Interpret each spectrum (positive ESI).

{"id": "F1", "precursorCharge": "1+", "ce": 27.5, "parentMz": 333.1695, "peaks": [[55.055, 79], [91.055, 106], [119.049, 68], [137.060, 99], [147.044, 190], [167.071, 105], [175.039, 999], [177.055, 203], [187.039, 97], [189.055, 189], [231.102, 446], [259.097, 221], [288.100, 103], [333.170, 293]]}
Ion formula C19H25O5+; adduct and structure open. Confidence 1.00.

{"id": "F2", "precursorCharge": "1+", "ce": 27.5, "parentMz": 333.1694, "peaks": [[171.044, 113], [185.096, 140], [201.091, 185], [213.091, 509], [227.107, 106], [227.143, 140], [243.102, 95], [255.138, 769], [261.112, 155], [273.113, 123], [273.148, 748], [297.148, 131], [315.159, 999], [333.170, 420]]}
Peaks explained: 315.159 C19H23O4+, 273.148 C17H21O3+, 255.138 C17H19O2+. Ion formula C19H25O5+; adduct and structure open. Confidence 1.00.

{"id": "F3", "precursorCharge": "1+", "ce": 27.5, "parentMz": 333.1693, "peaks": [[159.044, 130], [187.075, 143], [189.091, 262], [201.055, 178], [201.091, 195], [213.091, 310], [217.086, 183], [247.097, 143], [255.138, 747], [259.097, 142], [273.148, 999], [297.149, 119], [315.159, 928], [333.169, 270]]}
Ion formula C19H25O5+; adduct and structure open. Confidence 1.00.

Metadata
Source given for the study: Citrus trifoliata
Instrument: Q Exactive
Title: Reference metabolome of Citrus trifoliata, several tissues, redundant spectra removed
